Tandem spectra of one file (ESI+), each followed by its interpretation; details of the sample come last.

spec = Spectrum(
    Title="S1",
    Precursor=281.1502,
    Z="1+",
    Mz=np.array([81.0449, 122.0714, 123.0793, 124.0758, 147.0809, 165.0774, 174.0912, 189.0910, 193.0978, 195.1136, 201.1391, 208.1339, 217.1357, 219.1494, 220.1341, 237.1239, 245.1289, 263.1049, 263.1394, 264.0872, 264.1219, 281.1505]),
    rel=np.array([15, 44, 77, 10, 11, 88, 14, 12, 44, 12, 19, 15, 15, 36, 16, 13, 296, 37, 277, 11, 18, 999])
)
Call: The ion is C14H21N2O4+. RT 2.6 min.
Fragment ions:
- m/z 281.1505 C14H21N2O4+ (precursor)
- m/z 263.1394 C14H19N2O3+ loss of H2O
- m/z 245.1289 C14H17N2O2+ loss of 2 H2O
- m/z 237.1239 C12H17N2O3+ loss of C2H4O
- m/z 220.1341 C13H18NO2+ loss of CH3NO2
- m/z 219.1494 C13H19N2O+ loss of CH2O3
- m/z 208.1339 C12H18NO2+ loss of C2H3NO2
- m/z 201.1391 C13H17N2+ loss of CH4O4
- m/z 193.0978 C10H13N2O2+ loss of C4H8O2
- m/z 174.0912 C11H12NO+
- m/z 81.0449 C4H5N2+

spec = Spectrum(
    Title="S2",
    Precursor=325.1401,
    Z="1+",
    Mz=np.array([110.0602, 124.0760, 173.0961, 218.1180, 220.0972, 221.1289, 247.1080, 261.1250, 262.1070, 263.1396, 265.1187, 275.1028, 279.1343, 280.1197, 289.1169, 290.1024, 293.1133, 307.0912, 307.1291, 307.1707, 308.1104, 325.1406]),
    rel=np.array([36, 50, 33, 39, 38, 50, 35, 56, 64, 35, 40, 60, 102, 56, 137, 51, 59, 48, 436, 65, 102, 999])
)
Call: The ion is C15H21N2O6+. RT 2.6 min.
Fragment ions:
- m/z 325.1406 C15H21N2O6+ (precursor)
- m/z 307.1291 C15H19N2O5+ loss of H2O
- m/z 293.1133 C14H17N2O5+ loss of CH4O
- m/z 290.1024 C15H16NO5+ loss of H2O + NH3
- m/z 279.1343 C14H19N2O4+ loss of CH2O2
- m/z 275.1028 C14H15N2O4+ loss of CH6O2
- m/z 265.1187 C13H17N2O4+ loss of C2H4O2
- m/z 263.1396 C14H19N2O3+ loss of CH2O3
- m/z 262.1070 C14H16NO4+ loss of CH5NO2
- m/z 247.1080 C13H15N2O3+ loss of C2H6O3
- m/z 221.1289 C12H17N2O2+
- m/z 220.0972 C12H14NO3+
- m/z 218.1180 C13H16NO2+
- m/z 173.0961 C12H13O+
- m/z 124.0760 C7H10NO+
- m/z 110.0602 C6H8NO+

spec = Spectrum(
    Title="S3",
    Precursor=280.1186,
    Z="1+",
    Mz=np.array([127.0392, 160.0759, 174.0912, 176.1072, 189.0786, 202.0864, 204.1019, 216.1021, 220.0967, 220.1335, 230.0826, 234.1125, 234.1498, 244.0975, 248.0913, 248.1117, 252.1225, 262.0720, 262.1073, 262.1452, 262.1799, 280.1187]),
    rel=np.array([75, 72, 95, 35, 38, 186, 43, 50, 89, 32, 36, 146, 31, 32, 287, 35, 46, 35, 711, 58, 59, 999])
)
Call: The ion is C14H18NO5+. RT 2.7 min.
Fragment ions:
- m/z 280.1187 C14H18NO5+ (precursor)
- m/z 262.1073 C14H16NO4+ loss of H2O
- m/z 252.1225 C13H18NO4+ loss of CO
- m/z 248.0913 C13H14NO4+ loss of CH4O
- m/z 244.0975 C14H14NO3+ loss of 2 H2O
- m/z 234.1125 C13H16NO3+ loss of CH2O2
- m/z 220.0967 C12H14NO3+ loss of C2H4O2
- m/z 216.1021 C13H14NO2+ loss of CH2O2 + H2O
- m/z 204.1019 C12H14NO2+ loss of C2H4O3
- m/z 202.0864 C12H12NO2+ loss of C2H6O3
- m/z 176.1072 C11H14NO+
- m/z 174.0912 C11H12NO+
- m/z 160.0759 C10H10NO+
- m/z 127.0392 C6H7O3+

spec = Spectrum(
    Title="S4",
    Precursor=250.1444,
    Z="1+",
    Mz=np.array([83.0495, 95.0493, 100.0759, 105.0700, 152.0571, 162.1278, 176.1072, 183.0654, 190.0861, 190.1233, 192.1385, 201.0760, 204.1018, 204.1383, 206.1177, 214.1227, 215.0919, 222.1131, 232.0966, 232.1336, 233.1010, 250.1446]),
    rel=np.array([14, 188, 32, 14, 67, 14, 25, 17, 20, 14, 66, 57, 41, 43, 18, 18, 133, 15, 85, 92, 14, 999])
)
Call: The ion is C14H20NO3+. RT 2.7 min.
Fragment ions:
- m/z 250.1446 C14H20NO3+ (precursor)
- m/z 232.1336 C14H18NO2+ loss of H2O
- m/z 222.1131 C12H16NO3+ loss of C2H4
- m/z 214.1227 C14H16NO+ loss of 2 H2O
- m/z 206.1177 C12H16NO2+ loss of C2H4O
- m/z 204.1383 C13H18NO+ loss of CH2O2
- m/z 204.1018 C12H14NO2+ loss of C2H6O
- m/z 192.1385 C12H18NO+ loss of C2H2O2
- m/z 190.1233 C12H16NO+ loss of C2H4O2
- m/z 190.0861 C11H12NO2+ loss of C3H8O
- m/z 176.1072 C11H14NO+ loss of C3H6O2
- m/z 162.1278 C11H16N+ loss of C3H4O3
- m/z 105.0700 C8H9+
- m/z 100.0759 C5H10NO+
- m/z 95.0493 C6H7O+
- m/z 83.0495 C5H7O+

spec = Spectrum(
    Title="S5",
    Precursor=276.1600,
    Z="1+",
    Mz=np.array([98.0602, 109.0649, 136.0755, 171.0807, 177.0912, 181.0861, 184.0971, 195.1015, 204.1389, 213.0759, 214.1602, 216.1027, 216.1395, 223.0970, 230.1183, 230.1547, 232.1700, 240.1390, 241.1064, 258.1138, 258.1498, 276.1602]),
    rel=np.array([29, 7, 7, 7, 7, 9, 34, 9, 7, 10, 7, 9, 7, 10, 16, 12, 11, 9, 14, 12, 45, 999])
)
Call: The ion is C16H22NO3+. RT 2.7 min.
Fragment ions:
- m/z 276.1602 C16H22NO3+ (precursor)
- m/z 258.1498 C16H20NO2+ loss of H2O
- m/z 240.1390 C16H18NO+ loss of 2 H2O
- m/z 232.1700 C15H22NO+ loss of CO2
- m/z 230.1547 C15H20NO+ loss of CH2O2
- m/z 230.1183 C14H16NO2+ loss of C2H6O
- m/z 216.1395 C14H18NO+ loss of C2H4O2
- m/z 216.1027 C13H14NO2+ loss of C3H8O
- m/z 214.1602 C15H20N+ loss of CH2O3
- m/z 204.1389 C13H18NO+ loss of C3H4O2
- m/z 195.1015 C11H15O3+ loss of C5H7N
- m/z 184.0971 C9H14NO3+ loss of C7H8
- m/z 181.0861 C10H13O3+ loss of C6H9N
- m/z 177.0912 C11H13O2+ loss of C5H9NO
- m/z 171.0807 C12H11O+
- m/z 136.0755 C8H10NO+
- m/z 109.0649 C7H9O+
- m/z 98.0602 C5H8NO+

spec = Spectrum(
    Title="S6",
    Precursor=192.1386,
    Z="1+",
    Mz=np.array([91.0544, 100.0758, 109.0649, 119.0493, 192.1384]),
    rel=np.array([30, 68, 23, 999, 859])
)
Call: The ion is C12H18NO+. RT 2.7 min.
Fragment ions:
- m/z 192.1384 C12H18NO+ (precursor)
- m/z 119.0493 C8H7O+ loss of C4H11N
- m/z 100.0758 C5H10NO+ loss of C7H8

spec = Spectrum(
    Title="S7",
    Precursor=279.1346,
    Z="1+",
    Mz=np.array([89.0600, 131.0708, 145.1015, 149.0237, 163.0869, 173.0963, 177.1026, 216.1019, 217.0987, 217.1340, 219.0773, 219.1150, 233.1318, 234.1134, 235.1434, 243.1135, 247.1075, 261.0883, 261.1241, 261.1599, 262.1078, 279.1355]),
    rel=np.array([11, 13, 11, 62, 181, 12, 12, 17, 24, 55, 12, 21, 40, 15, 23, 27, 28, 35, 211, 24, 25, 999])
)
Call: The ion is C14H19N2O4+. RT 2.7 min.
Fragment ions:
- m/z 279.1355 C14H19N2O4+ (precursor)
- m/z 262.1078 C14H16NO4+ loss of NH3
- m/z 261.1241 C14H17N2O3+ loss of H2O
- m/z 247.1075 C13H15N2O3+ loss of CH4O
- m/z 243.1135 C14H15N2O2+ loss of 2 H2O
- m/z 235.1434 C13H19N2O2+ loss of CO2
- m/z 234.1134 C13H16NO3+ loss of CH3NO
- m/z 219.0773 C11H11N2O3+ loss of C3H8O
- m/z 217.1340 C13H17N2O+ loss of CH2O3
- m/z 216.1019 C13H14NO2+ loss of CH5NO2
- m/z 177.1026 C10H13N2O+
- m/z 173.0963 C12H13O+
- m/z 163.0869 C9H11N2O+
- m/z 149.0237 C8H5O3+
- m/z 145.1015 C11H13+
- m/z 131.0708 C6H11O3+

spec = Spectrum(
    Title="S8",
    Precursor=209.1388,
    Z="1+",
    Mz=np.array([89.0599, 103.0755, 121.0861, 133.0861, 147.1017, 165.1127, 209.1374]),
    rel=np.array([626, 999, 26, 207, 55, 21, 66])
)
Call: The ion is C9H21O5+. Likely class: Organooxygen compounds. RT 2.8 min.
Fragment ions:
- m/z 209.1374 C9H21O5+ (precursor)
- m/z 147.1017 C7H15O3+ loss of C2H6O2
- m/z 133.0861 C6H13O3+ loss of C3H8O2
- m/z 103.0755 C5H11O2+
- m/z 89.0599 C4H9O2+

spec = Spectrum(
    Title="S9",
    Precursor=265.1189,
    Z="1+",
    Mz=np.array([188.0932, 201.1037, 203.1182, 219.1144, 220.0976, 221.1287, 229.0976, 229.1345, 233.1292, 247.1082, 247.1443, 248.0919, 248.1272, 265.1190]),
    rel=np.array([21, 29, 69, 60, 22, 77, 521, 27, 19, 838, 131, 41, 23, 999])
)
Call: The ion is C13H17N2O4+. RT 2.8 min.
Fragment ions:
- m/z 265.1190 C13H17N2O4+ (precursor)
- m/z 248.0919 C13H14NO4+ loss of NH3
- m/z 247.1082 C13H15N2O3+ loss of H2O
- m/z 229.0976 C13H13N2O2+ loss of 2 H2O
- m/z 221.1287 C12H17N2O2+ loss of CO2
- m/z 203.1182 C12H15N2O+ loss of CH2O3

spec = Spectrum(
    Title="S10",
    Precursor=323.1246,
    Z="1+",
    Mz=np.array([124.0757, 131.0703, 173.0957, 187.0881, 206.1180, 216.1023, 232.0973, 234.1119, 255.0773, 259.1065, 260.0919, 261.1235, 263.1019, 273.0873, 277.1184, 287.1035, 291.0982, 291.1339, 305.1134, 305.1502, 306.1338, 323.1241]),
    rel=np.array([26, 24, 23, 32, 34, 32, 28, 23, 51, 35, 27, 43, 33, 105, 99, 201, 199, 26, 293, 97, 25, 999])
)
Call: Likely formula C15H18N2O6 ([M+H]+, ion C15H19N2O6+). RT 2.8 min.
Fragment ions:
- m/z 323.1241 C15H19N2O6+ (precursor)
- m/z 305.1134 C15H17N2O5+ loss of H2O
- m/z 291.0982 C14H15N2O5+ loss of CH4O
- m/z 287.1035 C15H15N2O4+ loss of 2 H2O
- m/z 277.1184 C14H17N2O4+ loss of CH2O2
- m/z 273.0873 C14H13N2O4+ loss of CH6O2
- m/z 261.1235 C14H17N2O3+ loss of CH2O3
- m/z 260.0919 C14H14NO4+ loss of CH5NO2
- m/z 255.0773 C14H11N2O3+ loss of CH8O3
- m/z 234.1119 C13H16NO3+ loss of C2H3NO3
- m/z 232.0973 C13H14NO3+ loss of C2H5NO3
- m/z 216.1023 C13H14NO2+
- m/z 206.1180 C12H16NO2+
- m/z 173.0957 C12H13O+
- m/z 131.0703 C6H11O3+
- m/z 124.0757 C7H10NO+

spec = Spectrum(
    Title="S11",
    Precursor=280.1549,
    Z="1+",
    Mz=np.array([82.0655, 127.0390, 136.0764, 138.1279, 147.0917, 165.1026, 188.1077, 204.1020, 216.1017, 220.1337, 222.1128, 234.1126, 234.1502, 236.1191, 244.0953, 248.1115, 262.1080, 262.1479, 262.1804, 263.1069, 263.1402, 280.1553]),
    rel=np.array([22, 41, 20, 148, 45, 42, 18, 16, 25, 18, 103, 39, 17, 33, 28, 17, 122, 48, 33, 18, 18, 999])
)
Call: The ion is C15H22NO4+. RT 2.9 min.
Fragment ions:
- m/z 280.1553 C15H22NO4+ (precursor)
- m/z 234.1126 C13H16NO3+ loss of C2H6O
- m/z 222.1128 C12H16NO3+ loss of C3H6O
- m/z 220.1337 C13H18NO2+ loss of C2H4O2
- m/z 216.1017 C13H14NO2+ loss of C2H8O2
- m/z 204.1020 C12H14NO2+ loss of C3H8O2
- m/z 188.1077 C12H14NO+ loss of C3H8O3
- m/z 138.1279 C9H16N+
- m/z 136.0764 C8H10NO+
- m/z 127.0390 C6H7O3+
- m/z 82.0655 C5H8N+

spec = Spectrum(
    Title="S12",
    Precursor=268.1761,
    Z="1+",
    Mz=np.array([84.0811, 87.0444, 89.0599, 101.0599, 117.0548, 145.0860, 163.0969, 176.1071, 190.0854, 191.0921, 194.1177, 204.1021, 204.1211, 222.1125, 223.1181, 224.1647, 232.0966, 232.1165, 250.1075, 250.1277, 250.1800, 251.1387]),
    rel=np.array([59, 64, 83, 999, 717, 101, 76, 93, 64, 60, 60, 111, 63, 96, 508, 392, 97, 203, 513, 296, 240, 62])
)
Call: Likely formula C11H22O6 ([M+NH4]+, ion C11H26NO6+). RT 2.9 min.
Fragment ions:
- m/z 223.1181 C9H19O6+ loss of C2H7N
- m/z 191.0921 C8H15O5+ loss of C3H11NO
- m/z 163.0969 C7H15O4+
- m/z 145.0860 C7H13O3+
- m/z 117.0548 C5H9O3+
- m/z 101.0599 C5H9O2+
- m/z 89.0599 C4H9O2+
- m/z 87.0444 C4H7O2+

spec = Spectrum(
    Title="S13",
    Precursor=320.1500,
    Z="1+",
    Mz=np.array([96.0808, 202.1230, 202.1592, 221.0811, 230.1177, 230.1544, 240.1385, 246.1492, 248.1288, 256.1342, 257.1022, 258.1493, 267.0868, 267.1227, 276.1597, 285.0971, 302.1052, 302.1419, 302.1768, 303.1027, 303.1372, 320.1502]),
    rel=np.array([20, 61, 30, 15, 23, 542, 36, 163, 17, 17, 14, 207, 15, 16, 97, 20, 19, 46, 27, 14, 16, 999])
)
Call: Likely formula C17H21NO5 ([M+H]+, ion C17H22NO5+). RT 2.9 min.
Fragment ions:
- m/z 320.1502 C17H22NO5+ (precursor)
- m/z 276.1597 C16H22NO3+ loss of CO2
- m/z 258.1493 C16H20NO2+ loss of CH2O3
- m/z 246.1492 C15H20NO2+ loss of C2H2O3
- m/z 240.1385 C16H18NO+ loss of CH4O4
- m/z 230.1544 C15H20NO+ loss of C2H2O4
- m/z 230.1177 C14H16NO2+ loss of C3H6O3
- m/z 202.1592 C14H20N+
- m/z 202.1230 C13H16NO+

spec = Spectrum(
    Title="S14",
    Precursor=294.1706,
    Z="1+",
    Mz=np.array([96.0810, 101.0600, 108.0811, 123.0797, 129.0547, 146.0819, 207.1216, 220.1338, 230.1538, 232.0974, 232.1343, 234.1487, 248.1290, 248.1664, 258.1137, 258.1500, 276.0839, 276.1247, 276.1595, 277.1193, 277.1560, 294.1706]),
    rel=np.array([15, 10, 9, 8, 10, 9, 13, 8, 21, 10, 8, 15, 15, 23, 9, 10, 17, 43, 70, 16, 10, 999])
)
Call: The ion is C16H24NO4+. RT 2.9 min.
Fragment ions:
- m/z 294.1706 C16H24NO4+ (precursor)
- m/z 276.1595 C16H22NO3+ loss of H2O
- m/z 258.1500 C16H20NO2+ loss of 2 H2O
- m/z 248.1290 C14H18NO3+ loss of C2H6O
- m/z 234.1487 C14H20NO2+ loss of C2H4O2
- m/z 232.1343 C14H18NO2+ loss of C2H6O2
- m/z 232.0974 C13H14NO3+ loss of C3H10O
- m/z 230.1538 C15H20NO+ loss of CH2O2 + H2O
- m/z 220.1338 C13H18NO2+ loss of C3H6O2
- m/z 146.0819 C6H12NO3+
- m/z 129.0547 C6H9O3+
- m/z 123.0797 C8H11O+
- m/z 108.0811 C7H10N+
- m/z 101.0600 C5H9O2+
- m/z 96.0810 C6H10N+

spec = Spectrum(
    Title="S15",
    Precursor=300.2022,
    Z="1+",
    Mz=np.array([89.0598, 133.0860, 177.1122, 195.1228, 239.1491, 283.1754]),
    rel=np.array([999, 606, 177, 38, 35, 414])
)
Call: [M+NH4]+ of C12H26O7: Hexaethylene glycol, OCCOCCOCCOCCOCCOCCO. RT 2.9 min.
Fragment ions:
- m/z 283.1754 C12H27O7+ loss of NH3
- m/z 133.0860 C6H13O3+ (piece *CCOCCOCCO)
- m/z 89.0598 C4H9O2+ (piece *CCOCCO)
Chance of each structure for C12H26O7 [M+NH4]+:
- Hexaethylene glycol, OCCOCCOCCOCCOCCOCCO: 95%
- none of these: 5%

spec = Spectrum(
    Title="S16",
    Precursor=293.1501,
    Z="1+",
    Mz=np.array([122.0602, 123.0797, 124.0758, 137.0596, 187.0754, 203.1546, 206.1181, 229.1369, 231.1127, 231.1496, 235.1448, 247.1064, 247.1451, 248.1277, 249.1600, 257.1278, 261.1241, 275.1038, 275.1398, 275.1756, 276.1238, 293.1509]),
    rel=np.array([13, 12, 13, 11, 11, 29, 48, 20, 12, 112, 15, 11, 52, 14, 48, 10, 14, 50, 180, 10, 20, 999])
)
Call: The ion is C15H21N2O4+. RT 3.0 min.
Fragment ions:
- m/z 293.1509 C15H21N2O4+ (precursor)
- m/z 276.1238 C15H18NO4+ loss of NH3
- m/z 275.1398 C15H19N2O3+ loss of H2O
- m/z 261.1241 C14H17N2O3+ loss of CH4O
- m/z 257.1278 C15H17N2O2+ loss of 2 H2O
- m/z 249.1600 C14H21N2O2+ loss of CO2
- m/z 248.1277 C14H18NO3+ loss of CH3NO
- m/z 247.1451 C14H19N2O2+ loss of CH2O2
- m/z 235.1448 C13H19N2O2+ loss of C2H2O2
- m/z 231.1496 C14H19N2O+ loss of CH2O3
- m/z 231.1127 C13H15N2O2+ loss of C2H6O2
- m/z 206.1181 C12H16NO2+ loss of C3H5NO2
- m/z 203.1546 C13H19N2+ loss of C2H2O4
- m/z 187.0754 C12H11O2+
- m/z 137.0596 C8H9O2+
- m/z 124.0758 C7H10NO+
- m/z 123.0797 C8H11O+
- m/z 122.0602 C7H8NO+
Chance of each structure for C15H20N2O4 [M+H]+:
- Epiderstatin, CC1CC(C)C(O)=NC1=CC(=O)CC1CC(=O)N=C(O)C1: 6%
- Bripiodionen, CC(C)C1OC(=C2C(=O)C(CC(N)=O)N=C2O)C=CC1C: 5%
- none of these: 89%

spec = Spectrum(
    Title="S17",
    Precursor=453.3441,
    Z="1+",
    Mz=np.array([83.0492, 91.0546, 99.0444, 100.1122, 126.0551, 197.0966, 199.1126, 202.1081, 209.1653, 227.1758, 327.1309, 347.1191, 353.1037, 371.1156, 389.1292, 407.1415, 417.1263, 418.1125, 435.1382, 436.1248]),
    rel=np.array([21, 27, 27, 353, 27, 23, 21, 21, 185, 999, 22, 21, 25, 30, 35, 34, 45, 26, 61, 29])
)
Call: The ion is C24H45N4O4+. RT 3.0 min.
Fragment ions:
- m/z 227.1758 C12H23N2O2+
- m/z 209.1653 C12H21N2O+
- m/z 100.1122 C6H14N+

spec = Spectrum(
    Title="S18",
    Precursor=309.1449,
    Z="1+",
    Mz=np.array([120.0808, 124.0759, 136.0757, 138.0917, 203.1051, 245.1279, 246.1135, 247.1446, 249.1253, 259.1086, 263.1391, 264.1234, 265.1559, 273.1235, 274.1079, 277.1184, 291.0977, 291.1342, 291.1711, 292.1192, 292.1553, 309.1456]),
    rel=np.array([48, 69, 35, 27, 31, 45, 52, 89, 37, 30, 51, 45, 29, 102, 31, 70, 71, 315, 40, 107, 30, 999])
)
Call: The ion is C15H21N2O5+. RT 3.0 min.
Fragment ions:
- m/z 309.1456 C15H21N2O5+ (precursor)
- m/z 292.1192 C15H18NO5+ loss of NH3
- m/z 291.1342 C15H19N2O4+ loss of H2O
- m/z 277.1184 C14H17N2O4+ loss of CH4O
- m/z 274.1079 C15H16NO4+ loss of H2O + NH3
- m/z 273.1235 C15H17N2O3+ loss of 2 H2O
- m/z 265.1559 C14H21N2O3+ loss of CO2
- m/z 264.1234 C14H18NO4+ loss of CH3NO
- m/z 263.1391 C14H19N2O3+ loss of CH2O2
- m/z 259.1086 C14H15N2O3+ loss of CH6O2
- m/z 247.1446 C14H19N2O2+ loss of CH2O3
- m/z 246.1135 C14H16NO3+ loss of CH5NO2
- m/z 245.1279 C14H17N2O2+ loss of CH2O2 + H2O
- m/z 138.0917 C8H12NO+
- m/z 136.0757 C8H10NO+
- m/z 124.0759 C7H10NO+
- m/z 120.0808 C8H10N+

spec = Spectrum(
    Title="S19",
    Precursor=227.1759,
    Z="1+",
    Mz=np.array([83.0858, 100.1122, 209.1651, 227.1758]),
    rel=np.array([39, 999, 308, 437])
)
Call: The ion is C12H23N2O2+. RT 3.0 min.
Fragment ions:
- m/z 227.1758 C12H23N2O2+ (precursor)
- m/z 209.1651 C12H21N2O+ loss of H2O
- m/z 100.1122 C6H14N+

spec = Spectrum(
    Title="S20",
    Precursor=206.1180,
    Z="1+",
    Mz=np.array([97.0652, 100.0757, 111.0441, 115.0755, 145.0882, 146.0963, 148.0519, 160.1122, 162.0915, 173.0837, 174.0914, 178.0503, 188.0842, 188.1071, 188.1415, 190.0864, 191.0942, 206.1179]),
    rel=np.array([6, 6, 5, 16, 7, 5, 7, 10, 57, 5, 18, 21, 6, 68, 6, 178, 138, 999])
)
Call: The ion is C12H16NO2+. RT 3.0 min.
Fragment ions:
- m/z 206.1179 C12H16NO2+ (precursor)
- m/z 191.0942 C11H13NO2+•
- m/z 190.0864 C11H12NO2+ loss of CH4
- m/z 188.1071 C12H14NO+ loss of H2O
- m/z 174.0914 C11H12NO+ loss of CH4O
- m/z 162.0915 C10H12NO+ loss of C2H4O
- m/z 160.1122 C11H14N+ loss of CH2O2
- m/z 115.0755 C6H11O2+ loss of C6H5N

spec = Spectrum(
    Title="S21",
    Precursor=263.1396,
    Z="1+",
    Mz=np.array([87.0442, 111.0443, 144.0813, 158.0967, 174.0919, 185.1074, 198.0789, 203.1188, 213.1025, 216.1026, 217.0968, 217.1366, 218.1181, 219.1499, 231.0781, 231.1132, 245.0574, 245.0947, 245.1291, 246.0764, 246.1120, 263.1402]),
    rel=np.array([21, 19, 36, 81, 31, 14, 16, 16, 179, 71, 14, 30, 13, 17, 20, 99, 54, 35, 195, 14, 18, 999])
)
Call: The ion is C14H19N2O3+. RT 3.0 min.
Fragment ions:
- m/z 263.1402 C14H19N2O3+ (precursor)
- m/z 246.1120 C14H16NO3+ loss of NH3
- m/z 245.1291 C14H17N2O2+ loss of H2O
- m/z 231.1132 C13H15N2O2+ loss of CH4O
- m/z 219.1499 C13H19N2O+ loss of CO2
- m/z 218.1181 C13H16NO2+ loss of CH3NO
- m/z 217.0968 C12H13N2O2+ loss of C2H6O
- m/z 216.1026 C13H14NO2+ loss of CH5NO
- m/z 213.1025 C13H13N2O+ loss of CH6O2
- m/z 203.1188 C12H15N2O+ loss of C2H4O2
- m/z 185.1074 C12H13N2+ loss of C2H6O3
- m/z 174.0919 C11H12NO+ loss of C3H7NO2
- m/z 158.0967 C11H12N+
- m/z 144.0813 C10H10N+
- m/z 111.0443 C6H7O2+
- m/z 87.0442 C4H7O2+

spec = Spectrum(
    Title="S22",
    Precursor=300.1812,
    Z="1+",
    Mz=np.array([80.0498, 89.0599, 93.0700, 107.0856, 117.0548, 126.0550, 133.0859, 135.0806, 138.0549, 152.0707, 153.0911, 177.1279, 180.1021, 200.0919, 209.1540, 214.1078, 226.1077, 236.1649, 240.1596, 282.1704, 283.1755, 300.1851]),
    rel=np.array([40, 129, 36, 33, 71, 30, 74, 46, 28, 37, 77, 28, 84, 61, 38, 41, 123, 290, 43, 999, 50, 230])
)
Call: The ion is C15H26NO5+. RT 3.0 min.
Fragment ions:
- m/z 282.1704 C15H24NO4+ loss of H2O
- m/z 240.1596 C13H22NO3+ loss of C2H4O2
- m/z 236.1649 C14H22NO2+ loss of CH2O2 + H2O
- m/z 226.1077 C11H16NO4+ loss of C4H10O
- m/z 214.1078 C10H16NO4+ loss of C5H10O
- m/z 200.0919 C9H14NO4+
- m/z 180.1021 C10H14NO2+
- m/z 153.0911 C9H13O2+
- m/z 135.0806 C9H11O+
- m/z 133.0859 C6H13O3+
- m/z 117.0548 C5H9O3+
- m/z 89.0599 C4H9O2+

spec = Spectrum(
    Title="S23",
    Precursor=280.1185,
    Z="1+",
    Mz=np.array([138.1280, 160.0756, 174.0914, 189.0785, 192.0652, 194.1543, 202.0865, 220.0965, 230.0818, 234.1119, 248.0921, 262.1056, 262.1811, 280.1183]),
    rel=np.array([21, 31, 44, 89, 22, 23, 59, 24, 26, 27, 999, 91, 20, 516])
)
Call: The ion is C14H18NO5+. RT 3.1 min.
Fragment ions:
- m/z 280.1183 C14H18NO5+ (precursor)
- m/z 248.0921 C13H14NO4+ loss of CH4O
- m/z 202.0865 C12H12NO2+ loss of C2H6O3
- m/z 174.0914 C11H12NO+

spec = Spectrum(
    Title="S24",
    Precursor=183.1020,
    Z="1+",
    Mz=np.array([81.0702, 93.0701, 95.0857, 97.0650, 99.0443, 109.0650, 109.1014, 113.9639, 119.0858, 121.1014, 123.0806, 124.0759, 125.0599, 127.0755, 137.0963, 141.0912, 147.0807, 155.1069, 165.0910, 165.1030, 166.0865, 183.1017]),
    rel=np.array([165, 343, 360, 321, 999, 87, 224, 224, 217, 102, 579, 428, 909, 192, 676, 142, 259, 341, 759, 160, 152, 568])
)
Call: The ion is C10H15O3+. RT 3.1 min.
Fragment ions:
- m/z 183.1017 C10H15O3+ (precursor)
- m/z 165.0910 C10H13O2+ loss of H2O
- m/z 155.1069 C9H15O2+ loss of CO
- m/z 147.0807 C10H11O+ loss of 2 H2O
- m/z 141.0912 C8H13O2+ loss of C2H2O
- m/z 137.0963 C9H13O+ loss of CH2O2
- m/z 127.0755 C7H11O2+ loss of C3H4O
- m/z 125.0599 C7H9O2+ loss of C3H6O
- m/z 123.0806 C8H11O+ loss of C2H4O2
- m/z 121.1014 C9H13+ loss of CH2O3
- m/z 119.0858 C9H11+ loss of CH2O2 + H2O
- m/z 109.1014 C8H13+ loss of C2H2O3
- m/z 109.0650 C7H9O+ loss of C3H6O2
- m/z 99.0443 C5H7O2+ loss of C5H8O
- m/z 97.0650 C6H9O+ loss of C4H6O2
- m/z 95.0857 C7H11+ loss of C3H4O3
- m/z 93.0701 C7H9+ loss of C3H6O3
- m/z 81.0702 C6H9+

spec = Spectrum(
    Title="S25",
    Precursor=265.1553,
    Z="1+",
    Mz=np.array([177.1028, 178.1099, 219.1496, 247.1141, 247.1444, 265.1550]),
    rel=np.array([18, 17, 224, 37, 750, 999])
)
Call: The ion is C14H21N2O3+. RT 3.1 min.
Fragment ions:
- m/z 265.1550 C14H21N2O3+ (precursor)
- m/z 247.1444 C14H19N2O2+ loss of H2O
- m/z 219.1496 C13H19N2O+ loss of CH2O2

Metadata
Source given for the study: environmental samples
MS platform: Q Exactive
Preparation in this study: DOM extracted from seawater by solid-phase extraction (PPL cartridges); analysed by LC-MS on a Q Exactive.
Extract: solid-phase extraction (PPL)
Setting: coral reef
Method: Q Exactive LC-MS
Material: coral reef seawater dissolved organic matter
Project: DOM - Curacao Coral Reef
